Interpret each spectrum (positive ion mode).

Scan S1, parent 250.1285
72.081|46 [C4H10N+]
84.081|60 [C5H10N+]
85.029|36
87.031|54
96.082|60 [C6H10N+]
98.097|39
101.060|58 [C5H9O2+]
114.092|50 [C6H12NO+]
126.092|46 [C7H12NO+]
131.058|214
142.091|53
150.092|58 [C9H12NO+]
154.086|81 [C8H12NO2+ (loss of C2H8O4)]
168.000|31
168.102|366 [C9H14NO2+ (loss of CH6O4)]
186.112|999 [C9H16NO3+ (loss of CH2O2 + H2O)]
187.117|48
204.123|80 [C9H18NO4+ (loss of CH2O2)]
214.108|186 [C10H16NO4+ (loss of 2 H2O)]
215.111|36
230.138|153
232.117|138 [C10H18NO5+ (loss of H2O)]
Likely formula C10H19NO6 ([M+H]+, ion C10H20NO6+). Class: Carboxylic acids and derivatives. Retention 0.3 min.
Ranked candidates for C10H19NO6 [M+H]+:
CC(C)C(NCC(=O)C(O)C(O)CO)C(=O)O (0.30)
O=C(O)CCCCNCC1(O)OCC(O)C1O (0.08)
something else (0.62)

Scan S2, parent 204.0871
68.050|140 [C4H6N+]
72.080|86 [C4H10N+]
72.939|43
82.068|39
84.045|999 [C4H6NO+]
84.086|42
85.047|39
94.065|284 [C6H8N+]
96.044|122 [C5H6NO+]
110.060|51 [C6H8NO+ (loss of C2H6O4)]
110.973|41
112.076|320 [C6H10NO+ (loss of C2H4O4)]
114.056|658 [C5H8NO2+ (loss of C3H6O3)]
122.060|68 [C7H8NO+ (loss of CH6O4)]
128.072|42 [C6H10NO2+ (loss of C2H4O3)]
130.050|267 [C5H8NO3+ (loss of C3H6O2)]
130.086|57 [C6H12NO2+ (loss of C2H2O3)]
140.072|300 [C7H10NO2+ (loss of CH2O2 + H2O)]
142.050|170 [C6H8NO3+ (loss of C2H6O2)]
143.050|36
168.065|69 [C8H10NO3+ (loss of 2 H2O)]
186.077|358 [C8H12NO4+ (loss of H2O)]
187.077|41
Composition C8H14NO5+; not identified further. Class: Carboxylic acids and derivatives. Retention 0.3 min.

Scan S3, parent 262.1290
72.080|75 [C4H10N+]
84.082|73 [C5H10N+]
86.097|302 [C5H12N+]
87.032|64
87.100|62
98.097|86 [C6H12N+]
99.045|72 [C5H7O2+]
102.091|55 [C5H12NO+]
110.976|55
112.078|62
114.091|166 [C6H12NO+]
126.090|65 [C7H12NO+]
127.063|93
128.070|55 [C6H10NO2+]
128.106|46 [C7H14NO+]
129.054|88 [C6H9O3+]
130.053|87
130.086|55 [C6H12NO2+]
131.058|116
132.100|151
140.073|48
142.086|120 [C7H12NO2+]
144.064|47
145.072|110
156.102|78 [C8H14NO2+]
156.981|123
182.118|241 [C10H16NO2+ (loss of CH4O4)]
198.110|59
200.129|999 [C10H18NO3+ (loss of CH2O3)]
201.130|50
216.122|139 [C10H18NO4+ (loss of CH2O2)]
218.141|74 [C10H20NO4+ (loss of CO2)]
228.122|192
229.127|50
244.119|94 [C11H18NO5+ (loss of H2O)]
246.134|83
Composition C11H20NO6+; not identified further. Class: Carboxylic acids and derivatives. Retention 0.4 min.

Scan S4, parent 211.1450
81.045|81 [C4H5N2+]
82.053|247
95.061|116 [C5H7N2+]
96.069|71
105.033|87 [C7H5O+]
110.085|35
123.092|61 [C7H11N2+ (loss of C4H8O2)]
136.113|35
149.061|55
165.139|699 [C10H17N2+ (loss of CH2O2)]
166.145|46
175.119|39
193.134|999 [C11H17N2O+ (loss of H2O)]
194.138|104
195.147|51
211.146|97 [C11H19N2O2+ precursor]
Likely formula C11H18N2O2 ([M+H]+, ion C11H19N2O2+). Class: Fatty Acyls. Retention 2.4 min.
Ranked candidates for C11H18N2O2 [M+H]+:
8-(1H-imidazol-5-yl)octanoic acid, O=C(O)CCCCCCCc1cnc[nH]1 (0.44)
something else (0.56)

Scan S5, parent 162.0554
89.040|208 [C7H5+ (loss of C2H3NO2)]
105.035|31
116.050|999 [C8H6N+ (loss of CH2O2)]
117.054|69
144.045|864 [C9H6NO+ (loss of H2O)]
145.048|113
162.056|690 [C9H8NO2+ precursor]
Likely formula C9H7NO2 ([M+H]+, ion C9H8NO2+). Class: Quinolines and derivatives. Retention 2.7 min.

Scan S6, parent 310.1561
181.054|42
185.084|54
186.092|999 [C12H12NO+]
187.096|167
198.092|87 [C13H12NO+]
199.065|39
200.108|897 [C13H14NO+]
201.111|105
225.043|57
228.103|100 [C14H14NO2+ (loss of C4H6N2)]
243.054|82
310.155|270 [C18H20N3O2+ precursor]
Likely formula C18H19N3O2 ([M+H]+, ion C18H20N3O2+). Class: Indoles and derivatives. Retention 2.7 min.
Ranked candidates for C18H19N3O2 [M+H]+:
Cc1nccn1CC1CCc2c(c3cccc(O)c3n2C)C1=O (0.27)
Cc1nccn1CC1CCc2c(c3ccc(O)cc3n2C)C1=O (0.13)
Cc1nccn1CC1CCc2c(c3cc(O)ccc3n2C)C1=O (0.10)
something else (0.50)

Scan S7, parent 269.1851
109.103|36
119.089|44
122.085|201
135.094|82
136.100|44
140.097|33
141.020|31
151.122|32
167.074|159
177.139|174 [C11H17N2+ (loss of C3H8O3)]
182.096|138
190.156|30
195.056|41
205.171|284 [C13H21N2+ (loss of CH2O2 + H2O)]
223.179|37
226.180|75 [C13H24NO2+ (loss of HNCO)]
233.165|999 [C14H21N2O+ (loss of 2 H2O)]
234.168|182
249.162|36
251.176|755 [C14H23N2O2+ (loss of H2O)]
252.182|57
267.123|30
267.166|86
269.187|652 [C14H25N2O3+ precursor]
Tentative composition C14H25N2O3+. Retention 2.8 min.

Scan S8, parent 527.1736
165.055|45 [C9H9O3+]
220.067|104
221.079|49 [C10H14NaO4+]
265.105|38 [C12H18NaO5+]
267.090|33
267.160|61 [C15H23O4+]
269.133|45
281.134|42
283.114|67
283.151|75
284.159|31
297.155|29 [C12H25O8+]
329.087|182
330.088|29
338.117|33
365.118|34
383.126|44
465.178|237 [C21H30NaO10+ (loss of CH2O3)]
466.185|42
467.155|107
527.172|999 [C22H32NaO13+ precursor]
Likely formula C22H32O13 ([M+Na]+, ion C22H32NaO13+). Class: Saccharolipids. Retention 2.8 min.
Ranked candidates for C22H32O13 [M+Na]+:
COc1cc(CC(O)CO)ccc1OC1OC(COC(=O)CC(C)(O)CC(=O)O)C(O)C(O)C1O (in silico) (0.16)
something else (0.84)

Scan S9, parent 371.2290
87.043|39
89.060|999 [C4H9O2+ from *CCOCCO]
90.064|51
133.087|665 [C6H13O3+ from *CCOCCOCCO]
134.093|31
177.113|148 [C8H17O4+ from *CCOCCOCCOCCO]
353.204|34
369.154|37
369.191|69
369.220|49
C16H34O9, seen as [M+H]+; assigned to Octaethylene glycol, OCCOCCOCCOCCOCCOCCOCCOCCO. Class: Organooxygen compounds. Retention 2.9 min.
Ranked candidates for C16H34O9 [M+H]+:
Octaethylene glycol, OCCOCCOCCOCCOCCOCCOCCOCCO (0.90)
something else (0.10)

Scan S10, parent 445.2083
85.029|58 [C4H5O2+]
95.050|49 [C6H7O+]
107.087|59 [C8H11+]
111.044|121 [C6H7O2+]
119.087|73 [C9H11+]
131.083|41
133.064|42
135.081|49 [C9H11O+]
145.101|66 [C11H13+]
147.083|161
149.095|42 [C10H13O+]
158.074|53
159.082|184 [C11H11O+]
159.117|148 [C12H15+]
161.097|57 [C11H13O+]
163.076|42
165.098|39
171.083|56
172.088|52
173.134|68 [C13H17+]
175.078|191
187.112|144 [C13H15O+]
189.089|127
193.086|395 [C11H13O3+]
194.090|64
199.112|78 [C14H15O+]
201.128|127 [C14H17O+]
205.123|40 [C13H17O2+]
211.115|80
217.122|175 [C14H17O2+]
229.120|124
233.078|56
247.133|350 [C15H19O3+]
265.144|999 [C15H21O4+]
266.147|178
267.158|43
Level 2: C21H32O10 | [M+H]+ | CC(C=CC1(O)C2(C)COC1(C)CC(OC1OC(CO)C(O)C(O)C1O)C2)=CC(=O)O Regioisomers cannot be ruled out by MS2. Retention 2.9 min.

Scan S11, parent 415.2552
87.044|74 [C4H7O2+]
89.061|999 [C4H9O2+]
90.065|50
123.116|36
133.087|750 [C6H13O3+]
134.091|71
177.113|177 [C8H17O4+]
202.110|133
216.126|42
395.152|31
415.250|31 [C18H39O10+ precursor]
Level 3: C18H38O10 | [M+H]+ | Nonaethylene glycol or isomer | OCCOCCOCCOCCOCCOCCOCCOCCOCCO. Retention 3.0 min.

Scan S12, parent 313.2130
95.062|42
105.035|162 [C7H5O+]
138.081|48
139.086|31
149.061|256 [C9H9O2+]
151.085|31
177.140|501 [C11H17N2+]
178.142|74
191.153|63 [C12H19N2+]
193.139|35
203.156|66 [C13H19N2+]
205.134|102
207.154|74
211.142|32
219.149|183 [C13H19N2O+ (loss of C3H10O3)]
221.167|142 [C13H21N2O+ (loss of C3H8O3)]
222.114|33
222.169|30
223.147|44
231.148|61
237.160|253 [C13H21N2O2+ (loss of C3H8O2)]
238.166|35
249.161|999 [C14H21N2O2+ (loss of C2H8O2)]
250.163|148
267.172|499 [C14H23N2O3+ (loss of C2H6O)]
268.175|86
277.190|67 [C16H25N2O2+ (loss of 2 H2O)]
295.200|97 [C16H27N2O3+ (loss of H2O)]
296.185|33
311.163|60
313.213|599 [C16H29N2O4+ precursor]
Formula only (level 4): C16H28N2O4, [M+H]+. Retention 3.0 min.

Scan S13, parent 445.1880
105.033|43 [C7H5O+]
123.046|519
139.040|191 [C7H7O3+]
147.044|182 [C9H7O2+]
151.041|999 [C8H7O3+]
152.044|79
153.055|154 [C8H9O3+]
160.991|52
161.097|51 [C11H13O+]
163.040|264 [C9H7O3+]
165.057|169
177.055|49 [C10H9O3+]
179.004|52
181.051|49 [C9H9O4+]
191.071|50 [C11H11O3+]
197.015|65
207.070|51
219.102|58 [C13H15O3+]
229.119|40
232.132|41
247.135|494 [C15H19O3+]
248.137|180
251.127|63 [C14H19O4+]
257.121|110
275.129|651 [C16H19O4+]
276.132|84
285.078|203 [C16H13O5+]
286.079|38
287.131|39
293.141|273 [C16H21O5+]
294.145|59
303.088|340 [C16H15O6+]
304.091|60
409.166|49 [C24H25O6+ (loss of 2 H2O)]
410.174|49
427.176|47 [C24H27O7+ (loss of H2O)]
Composition C24H29O8+; not identified further. Retention 3.3 min.

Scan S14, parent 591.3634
87.047|106
89.061|950 [C4H9O2+ from *CCOCCO]
90.063|48
107.071|39
123.043|45 [C7H7O2+]
128.112|52
133.087|999 [C6H13O3+ from *CCOCCOCCO]
134.090|59
135.094|37
137.057|36
145.138|37
160.056|42
175.095|54 [C8H15O4+]
176.073|34
177.115|334
219.128|35
267.158|121 [C15H23O4+]
273.121|40 [C9H21O9+]
275.129|89 [C16H19O4+]
279.125|60 [C15H19O5+]
287.131|41 [C17H19O4+]
293.139|79 [C16H21O5+]
303.090|50
307.154|60 [C17H23O5+]
309.056|36
309.174|59
323.183|46 [C25H23+]
337.107|44
337.156|41
351.184|51
359.164|34
446.163|34
514.191|37
533.166|41
589.307|36
C26H54O14, seen as [M+H]+; assigned to HO-PEG13-OH, OCCOCCOCCOCCOCCOCCOCCOCCOCCOCCOCCOCCOCCO. Class: Organooxygen compounds. Retention 3.4 min.
Ranked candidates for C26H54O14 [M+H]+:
HO-PEG13-OH, OCCOCCOCCOCCOCCOCCOCCOCCOCCOCCOCCOCCOCCO (0.91)
something else (0.09)

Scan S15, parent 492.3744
128.072|142 [C6H10NO2+]
355.049|30
474.363|999 [C29H48NO4+ (loss of H2O)]
475.367|350
476.366|54
Likely formula C29H49NO5 ([M+H]+, ion C29H50NO5+). Class: Steroids and steroid derivatives. Retention 3.9 min.

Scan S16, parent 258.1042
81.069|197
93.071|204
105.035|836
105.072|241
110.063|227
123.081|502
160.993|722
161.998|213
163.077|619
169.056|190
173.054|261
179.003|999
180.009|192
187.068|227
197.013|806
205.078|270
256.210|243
Unknown. Retention 4.6 min.

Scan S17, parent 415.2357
69.035|31
79.055|60 [C6H7+]
81.071|47 [C6H9+]
83.088|180
93.069|40
95.088|40
97.102|765 [C7H13+]
101.096|45 [C6H13O+]
105.070|56 [C8H9+]
107.087|206
108.090|50
109.103|35
111.081|47 [C7H11O+]
121.103|35
125.097|999 [C8H13O+]
126.101|104
128.148|32
135.083|131
143.108|55 [C8H15O2+]
153.094|126
171.103|727 [C9H15O3+]
172.108|42
189.114|174 [C9H17O4+]
209.118|42 [C12H17O3+]
214.183|50
227.060|32
227.130|577 [C12H19O4+]
228.135|58
230.128|45
233.079|50
235.133|34
245.144|37
261.110|91
394.340|32
412.342|43
415.231|287 [C21H35O8+ precursor]
Composition C21H35O8+; not identified further. Retention 4.9 min.

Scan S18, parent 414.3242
107.086|40 [C8H11+]
112.076|112 [C6H10NO+]
119.086|30
121.104|33
137.096|97 [C9H13O+]
142.160|147 [C9H20N+]
154.125|60
158.119|34
172.134|35
182.191|261 [C12H24N+]
183.198|42
224.203|132 [C14H26NO+]
225.207|39
228.198|422 [C13H26NO2+]
229.076|30
229.199|58
230.124|30
233.079|62
236.165|104
237.167|41
240.197|126 [C14H26NO2+]
241.200|30
242.213|999 [C14H28NO2+]
243.217|160
247.085|42
270.174|42
272.187|806 [C14H26NO4+]
273.193|111
369.199|49
387.212|44
412.332|37
414.324|107 [C23H44NO5+ precursor]
Composition C23H44NO5+; not identified further. Retention 5.0 min.

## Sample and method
Sample origin: Homo sapiens
Instrument: maXis
Sample metadata: method: C18 RP-UHPLC, positive, Bruker maXis Impact; material: rectal swab; clinical group: pregnant; treatment: before probiotic supplement
Title: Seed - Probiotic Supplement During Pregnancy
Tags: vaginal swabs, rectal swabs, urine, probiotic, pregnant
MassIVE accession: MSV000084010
